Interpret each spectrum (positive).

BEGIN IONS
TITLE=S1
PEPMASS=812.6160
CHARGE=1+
184.0725 100 C5H15NO4P+
185.0766 6
812.6144 75 C46H87NO8P+ (precursor)
END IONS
Lipid: PC 38:3 (C46H86NO8P, [M+H]+). It comes off at 4.4 min.

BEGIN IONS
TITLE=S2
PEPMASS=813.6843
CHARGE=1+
184.0728 100 C5H15NO4P+
813.6803 39 C47H94N2O6P+ (precursor)
END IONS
Lipid: SM 42:2;O2 (C47H93N2O6P, [M+H]+). Only the total of carbons and double bonds is known. It comes off at 4.7 min.

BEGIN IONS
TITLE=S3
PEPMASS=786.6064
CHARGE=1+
184.0728 100 C5H15NO4P+
185.0763 4
786.6009 77 C44H85NO8P+ (precursor)
END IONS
Composition C44H85NO8P+; not identified further. Class: Glycerophospholipids. It comes off at 4.9 min.

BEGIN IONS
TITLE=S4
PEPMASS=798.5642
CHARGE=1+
184.0727 87 C5H15NO4P+
780.5535 100 C44H79NO8P+
781.5566 21
798.5631 14 C44H81NO9P+ (precursor)
END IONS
Lipid PC 36:4;O (C44H80NO9P, [M+H]+); chains and positions are not fixed. It comes off at 4.9 min.

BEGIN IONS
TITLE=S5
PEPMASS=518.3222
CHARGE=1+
86.0968 11 C5H12N+
104.1071 100 C5H14NO+
146.9813 8 C2H5NaO4P+
184.0727 25
459.2477 68 C21H41NaO7P+
460.2545 7
518.3223 67 C24H50NNaO7P+ (precursor)
END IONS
Lipid LPC 16:0 (C24H50NO7P, [M+Na]+), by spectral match. Branching and the place of the chain on the backbone are not determined. It comes off at 5.0 min.

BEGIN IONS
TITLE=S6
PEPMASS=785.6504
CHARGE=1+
184.0725 100 C5H15NO4P+
785.6495 26 C45H90N2O6P+ (precursor)
END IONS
Lipid SM 40:2;O2 (C45H89N2O6P, [M+H]+); chains and positions are not fixed. It comes off at 5.1 min.

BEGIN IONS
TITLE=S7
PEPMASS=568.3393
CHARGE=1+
86.0960 5 C5H12N+
104.1071 56 C5H14NO+
184.0728 100 C5H15NO4P+
550.3284 9 C30H49NO6P+
568.3399 51 C30H51NO7P+ (precursor)
END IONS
[M+H]+ of LPC 22:6, C30H50NO7P (rule-based lipid annotation). Double-bond position and branching are not determined. It comes off at 5.5 min.

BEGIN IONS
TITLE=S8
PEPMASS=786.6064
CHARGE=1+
184.0725 100 C5H15NO4P+
185.0758 6
786.6023 52 C44H85NO8P+ (precursor)
END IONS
Composition C44H85NO8P+; not identified further. Class: Glycerophospholipids. It comes off at 6.0 min.

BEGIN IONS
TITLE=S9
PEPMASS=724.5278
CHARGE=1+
44.0496 8 C2H6N+
361.2729 100 C23H37O3+
362.2774 9
364.2592 50 C18H39NO4P+
365.2613 5
484.2788 7 C25H43NO6P+
583.5069 14 C39H67O3+
584.5139 4 C35H71NO3P+
666.4824 5 C38H69NO6P+
724.5284 15 C41H75NO7P+ (precursor)
END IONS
Likely formula C41H74NO7P ([M+H]+, ion C41H75NO7P+). Class: Glycerophospholipids. It comes off at 6.2 min.

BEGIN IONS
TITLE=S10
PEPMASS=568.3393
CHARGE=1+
86.0968 6 C5H12N+
104.1068 81 C5H14NO+
125.0000 4 C2H6O4P+
184.0726 100 C5H15NO4P+
550.3292 14 C30H49NO6P+
568.3391 88 C30H51NO7P+ (precursor)
END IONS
Level 3: LPC 22:6 | C30H50NO7P | [M+H]+. The chain is known only by its carbons and double bonds. It comes off at 6.6 min.

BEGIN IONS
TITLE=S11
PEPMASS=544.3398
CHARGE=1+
86.0963 7 C5H12N+
104.1070 85 C5H14NO+
184.0728 100 C5H15NO4P+
485.2629 5 C25H42O7P+
526.3273 11 C28H49NO6P+
544.3391 88 C28H51NO7P+ (precursor)
END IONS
Lipid LPC 20:4 (C28H50NO7P, [M+H]+); chains and positions are not fixed. It comes off at 7.0 min.

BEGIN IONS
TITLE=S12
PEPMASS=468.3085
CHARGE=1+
86.0970 5 C5H12N+
104.1070 73 C5H14NO+
184.0723 100 C5H15NO4P+
450.2971 14 C22H45NO6P+
468.3076 46 C22H47NO7P+ (precursor)
END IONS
Fragments are those of a lysophosphatidylcholine. Mass fits LPC 14:0, C22H46NO7P, as [M+H]+. It comes off at 7.4 min.

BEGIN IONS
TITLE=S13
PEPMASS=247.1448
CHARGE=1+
57.0708 6
60.0812 64 C3H10N+ protonated trimethylamine
85.0281 19
86.0318 23
118.0651 23 C8H8N+ (*c1c[nH]c2ccccc12)
144.0808 14 C10H10N+
146.0592 100 C9H8NO+
170.0607 4 C11H8NO+
188.0700 94 C11H10NO2+
END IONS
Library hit: Hypaphorine; C14H18N2O2; [M+H]+; C[N+](C)(C)C(Cc1c[nH]c2ccccc12)C(=O)[O-]. It comes off at 7.4 min.

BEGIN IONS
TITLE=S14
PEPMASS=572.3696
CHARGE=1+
86.0966 6 C5H12N+
104.1069 80 C5H14NO+
105.1108 10
184.0725 65 C5H15NO4P+
185.0768 13
554.3557 12 C30H53NO6P+
572.3679 100 C30H55NO7P+ (precursor)
END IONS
LPC 22:4, C30H54NO7P, [M+H]+; lysophosphatidylcholine by its class-specific fragments. The chain is known only by its carbons and double bonds. It comes off at 9.2 min.

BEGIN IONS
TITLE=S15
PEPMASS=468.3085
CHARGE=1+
60.0810 4 C3H10N+
86.0964 6 C5H12N+
104.1071 100 C5H14NO+
184.0728 98 C5H15NO4P+
450.2970 13 C22H45NO6P+
468.3073 59 C22H47NO7P+ (precursor)
END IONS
Lipid: LPC 14:0 (C22H46NO7P, [M+H]+). It comes off at 9.7 min.

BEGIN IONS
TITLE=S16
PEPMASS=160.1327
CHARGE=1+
43.0181 5 C2H3O+
55.0545 100 C4H7+
59.0495 22 C3H7O+
60.0812 54 C3H10N+ protonated trimethylamine
83.0494 27 C5H7O+
86.0307 4
101.0600 39 C5H9O2+ (*CCCCC(=O)O)
160.1331 20 C8H18NO2+ (precursor)
END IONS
[M]+ of 5-Aminovaleric acid betaine (C8H18NO2); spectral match. C[N+](C)(C)CCCCC(=O)O. It comes off at 9.8 min.

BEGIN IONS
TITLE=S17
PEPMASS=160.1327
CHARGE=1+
43.0185 9 C2H3O+
55.0547 100 C4H7+
59.0495 22 C3H7O+
60.0812 66 C3H10N+
83.0492 31 C5H7O+
101.0598 51 C5H9O2+
160.1330 21 C8H18NO2+ (precursor)
END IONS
Composition C8H18NO2+; not identified further. It comes off at 10.3 min.

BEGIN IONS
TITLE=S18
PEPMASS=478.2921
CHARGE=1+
40.9604 7
44.0502 100 C2H6N+
62.0602 17 C2H8NO+
83.0846 14 C6H11+
97.0659 6 C6H9O+
151.1077 8
151.1491 4 C11H19+
153.1238 5
175.1469 8 C13H19+
216.0627 15 C5H15NO6P+
244.7847 5
263.2372 8 C18H31O+
337.2729 56 C21H37O3+
END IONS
lysophosphatidylethanolamine; LPE 18:2; C23H44NO7P; [M+H]+. It comes off at 10.8 min.

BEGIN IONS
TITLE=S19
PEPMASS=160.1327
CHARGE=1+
43.0185 10 C2H3O+
55.0546 100 C4H7+
57.0346 6 C3H5O+
59.0491 14 C3H7O+
60.0811 53 C3H10N+
83.0487 21 C5H7O+
101.0598 62 C5H9O2+
160.1314 15 C8H18NO2+ (precursor)
END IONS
Composition C8H18NO2+; not identified further. It comes off at 10.9 min.

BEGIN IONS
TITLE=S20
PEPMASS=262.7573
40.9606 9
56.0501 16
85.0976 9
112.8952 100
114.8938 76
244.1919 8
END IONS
No annotation. It comes off at 10.9 min.

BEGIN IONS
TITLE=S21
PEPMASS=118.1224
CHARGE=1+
42.0343 11
44.0502 60 C2H6N+
45.0340 24 C2H5O+
58.0658 100 C3H8N+
59.0732 51
72.0812 38 C4H10N+
74.0963 22 C4H12N+
100.1113 28 C6H14N+
118.1212 24 C6H16NO+ (precursor)
END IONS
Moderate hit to N,N-Diethylethanolamine, C(C)N(CC)CCO; C6H15NO as [M+H]+. The formula is firmer than the structure. It comes off at 11.0 min.

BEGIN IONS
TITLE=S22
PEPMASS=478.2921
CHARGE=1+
44.0500 96 C2H6N+
62.0610 100 C2H8NO+
69.0712 21 C5H9+
83.0856 15 C6H11+
95.0868 18 C7H11+
112.8938 9
245.2269 11 C18H29+
262.7544 19
264.7534 10
271.9303 10
275.9651 5
306.2779 20 C20H36NO+
337.2734 63 C21H37O3+
340.6757 7
416.3882 4
END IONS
Level 3: LPE 18:2 | C23H44NO7P | [M+H]+. Double-bond position and branching are not determined. It comes off at 11.2 min.

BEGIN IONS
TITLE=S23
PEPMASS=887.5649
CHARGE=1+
203.1794 5 C15H23+
269.2249 7 C20H29+
341.3034 13 C21H41O3+
627.5340 100 C41H71O4+
628.5339 24
END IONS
Likely formula C47H83O13P ([M+H]+, ion C47H84O13P+). Class: Glycerophospholipids. It comes off at 11.3 min.

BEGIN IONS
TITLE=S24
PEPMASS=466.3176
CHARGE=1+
45.0570 15
76.0391 12 C2H6NO2+
85.0654 10
97.1012 13
112.8929 9
135.1166 12
158.0807 35 C7H12NO3+
187.1462 9
209.1289 18
214.1694 8
227.1429 9 C16H19O+
227.1763 13
241.1538 15
290.0892 13
316.1861 13
319.2386 8
320.2432 9
337.2519 100 C24H33O+
338.2534 9
412.2834 91 C26H38NO3+
413.2888 27
430.2906 19
END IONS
Formula C26H43NO6, ion [M+H]+. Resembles glycocholic acid (CC(CCC(=O)NCC(=O)O)C1CCC2C3C(O)CC4CC(O)CCC4(C)C3CC(O)C12C) but not peak for peak; possibly an isomer. Belongs to Steroids and steroid derivatives. It comes off at 11.8 min.

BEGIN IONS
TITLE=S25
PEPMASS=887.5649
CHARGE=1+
341.3073 11 C21H41O3+
627.5309 100
628.5375 11
END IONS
Likely formula C47H83O13P ([M+H]+, ion C47H84O13P+). Class: Glycerophospholipids. It comes off at 11.8 min.

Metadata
Source: Homo sapiens
Mass spectrometer: 6545 Q-TOF LC/MS
Project: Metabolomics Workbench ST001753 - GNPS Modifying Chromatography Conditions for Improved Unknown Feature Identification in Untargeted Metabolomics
Keywords: GNPS
MassIVE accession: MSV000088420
